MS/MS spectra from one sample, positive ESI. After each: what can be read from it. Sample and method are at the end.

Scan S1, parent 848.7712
- > 50 %: 549.4877 [C35H65O4+],575.5032 [C37H67O4+]
- 20–50 %: 577.5185 [C37H69O4+],848.7686 [C53H102NO6+ precursor]
- 5–20 %: 550.4900,576.5058,578.5211,603.5337 [C39H71O4+]
Annotation: Level 3: TG 50:2 | C53H98O6 | [M+NH4]+.

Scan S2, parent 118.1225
- > 50 %: 44.0498 [C2H6N+ (loss of C4H10O)],72.0809 [C4H10N+ (loss of C2H6O)]
- 20–50 %: 45.0337 [C2H5O+ (loss of C4H11N)],58.0656 [C3H8N+ (loss of C3H8O)],59.0737,72.9370,74.0962 [C4H12N+ (loss of C2H4O)],76.9327,100.1121 [C6H14N+ (loss of H2O)],118.1222 [C6H16NO+ precursor]
- 5–20 %: 46.0654 [C2H8N+ (loss of C4H8O)],56.0494 [C3H6N+ (loss of C3H10O)],61.9275,67.9341,68.9350,71.9299,85.9372
Annotation: [M+H]+ of C6H15NO. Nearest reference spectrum N,N-Diethylethanolamine, CCN(CC)CCO; the fit is partial, so an isomer is as likely. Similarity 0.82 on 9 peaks.

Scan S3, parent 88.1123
- > 50 %: 46.0655 [C2H8N+ (loss of C3H6)]
- 20–50 %: 41.0390 [C3H5+ (loss of C2H9N)],43.0545 [C3H7+ (loss of C2H7N)]
- 5–20 %: 44.0494 [C2H6N+ (loss of C3H8)],55.9563,60.0811 [C3H10N+ (loss of C2H4)],71.9286,88.1122 [C5H14N+ precursor]
- ≤ 5 %: 59.9306,70.9399
Annotation: Best ion formula, uncertain: C5H14N+. Likely class: Organonitrogen compounds.

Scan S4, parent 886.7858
- > 50 %: 587.5002 [C38H67O4+],589.5179 [C38H69O4+],601.5165 [C39H69O4+],886.7839 [C56H104NO6+ precursor]
- 20–50 %: 590.5187,599.5027 [C39H67O4+]
- 5–20 %: 95.0868,263.2370 [C18H31O+],337.2751,588.4961 [C37H66NO4+],600.5081,602.5229,627.5292,869.7565 [C56H101O6+ (loss of NH3)],870.7593
- ≤ 5 %: 327.2908,691.0089
Annotation: triacylglycerol; TG 53:4; C56H100O6; [M+NH4]+.

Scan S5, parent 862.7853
- > 50 %: 862.7850 [C54H104NO6+ precursor]
- ≤ 5 %: 107.0828,133.0993,302.8572,367.2105 [C20H31O6+],456.8231,539.4942,549.1244,549.4854 [C35H65O4+],565.5093,575.4551,575.5041 [C37H67O4+],577.5161 [C37H69O4+],589.5185 [C38H69O4+],605.5307,610.4036,612.7083,645.9431,694.0862,721.5715,725.4638,777.7272,828.7007,833.7593 [C53H101O6+ (loss of CH3N)],844.7268
Annotation: Level 3: TG 51:2 | C54H100O6 | [M+NH4]+.

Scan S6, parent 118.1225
- > 50 %: 44.0501 [C2H6N+ (loss of C4H10O)],72.0806 [C4H10N+ (loss of C2H6O)]
- 20–50 %: 45.0341 [C2H5O+ (loss of C4H11N)],58.0651 [C3H8N+ (loss of C3H8O)],72.9367,74.0964 [C4H12N+ (loss of C2H4O)],100.1118 [C6H14N+ (loss of H2O)]
- 5–20 %: 55.9348,59.0734,59.9299,67.9346,71.9279,73.9374,76.9329,90.0905
- ≤ 5 %: 68.9363
Annotation: Level 3: C6H15NO | [M+H]+ | N,N-Diethylethanolamine or isomer | C(CO)N(CC)CC. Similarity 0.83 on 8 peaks.

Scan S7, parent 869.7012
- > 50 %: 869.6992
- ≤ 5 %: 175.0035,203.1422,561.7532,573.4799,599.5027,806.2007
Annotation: Not annotated.

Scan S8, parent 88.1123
- > 50 %: 46.0653 [C2H8N+ (loss of C3H6)]
- 20–50 %: 41.0391 [C3H5+ (loss of C2H9N)],43.0547 [C3H7+ (loss of C2H7N)]
- 5–20 %: 44.0498 [C2H6N+ (loss of C3H8)],55.9344,60.0813 [C3H10N+ (loss of C2H4)],88.1108
- ≤ 5 %: 55.9574,58.0658 [C3H8N+ (loss of C2H6)],59.9315
Annotation: Best ion formula, uncertain: C5H14N+. Likely class: Organonitrogen compounds.

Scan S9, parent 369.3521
- > 50 %: 95.0854 [C7H11+],109.1010 [C8H13+],135.1161 [C10H15+],147.1168 [C11H15+],161.1326 [C12H17+],369.3505 [C27H45+ precursor]
- 20–50 %: 57.0695 [C4H9+],81.0701 [C6H9+],83.0857 [C6H11+],97.1001
- 5–20 %: 67.0542 [C5H7+],69.0691 [C5H9+],71.0859 [C5H11+],93.0693 [C7H9+],107.0849 [C8H11+],111.1165 [C8H15+],121.1010 [C9H13+],123.1159 [C9H15+],125.1306,133.1012 [C10H13+],137.1309,149.1328 [C11H17+],159.1167 [C12H15+],163.1477 [C12H19+],175.1480 [C13H19+],189.1644 [C14H21+],193.1955 [C14H25+],203.1787 [C15H23+],215.1802,229.1946 [C17H25+],233.2246,243.2101 [C18H27+],245.2272 [C18H29+],257.2259 [C19H29+],259.2412 [C19H31+],287.2758
Annotation: The ion is C27H45+. Likely class: Steroids and steroid derivatives.

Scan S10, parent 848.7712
- > 50 %: 549.4881 [C35H65O4+],575.5031 [C37H67O4+]
- 20–50 %: 577.5191 [C37H69O4+],848.7695 [C53H102NO6+ precursor]
- 5–20 %: 550.4904,576.5056,578.5209,603.5333 [C39H71O4+]
Annotation: Level 3: TG 50:2 | C53H98O6 | [M+NH4]+.

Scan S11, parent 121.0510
- > 50 %: 94.0399 [C4H4N3+ (loss of HCN)],121.0505 [C5H5N4+ precursor]
- 20–50 %: 67.0293 [C3H3N2+ (loss of C2H2N2)]
- 5–20 %: 52.0188 [C3H2N+ (loss of C2H3N3)]
- ≤ 5 %: 43.0297
Annotation: C5H4N4, seen as [M+H]+. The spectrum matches Purine, c1ncc2nc[nH]c2n1 (MSI level 2). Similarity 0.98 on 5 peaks.

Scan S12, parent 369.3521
- > 50 %: 81.0701 [C6H9+],95.0853 [C7H11+],109.1011 [C8H13+],135.1163 [C10H15+],147.1160 [C11H15+],161.1320 [C12H17+],369.3507 [C27H45+ precursor]
- 20–50 %: 57.0699 [C4H9+],69.0693 [C5H9+],83.0851 [C6H11+],97.1014 [C7H13+],121.0995,133.1006 [C10H13+],149.1329 [C11H17+],175.1467,187.1492
- 5–20 %: 67.0553,71.0852 [C5H11+],85.1015 [C6H13+],105.0698 [C8H9+],107.0841,111.1154,119.0832,123.1169 [C9H15+],145.0994,163.1461,177.1631 [C13H21+],179.1794 [C13H23+],201.1632 [C15H21+],203.1798 [C15H23+],205.1932,215.1800 [C16H23+],233.2263 [C17H29+],243.2108 [C18H27+],259.2405 [C19H31+],287.2735 [C21H35+ (loss of C6H10)]
Annotation: The ion is C27H45+. Likely class: Steroids and steroid derivatives.

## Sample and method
Source: Homo sapiens
Instrument: 6545 Q-TOF LC/MS
Study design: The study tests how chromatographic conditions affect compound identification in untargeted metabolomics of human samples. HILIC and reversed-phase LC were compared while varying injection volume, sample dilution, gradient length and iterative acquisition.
Dose: 40 uL injection
Data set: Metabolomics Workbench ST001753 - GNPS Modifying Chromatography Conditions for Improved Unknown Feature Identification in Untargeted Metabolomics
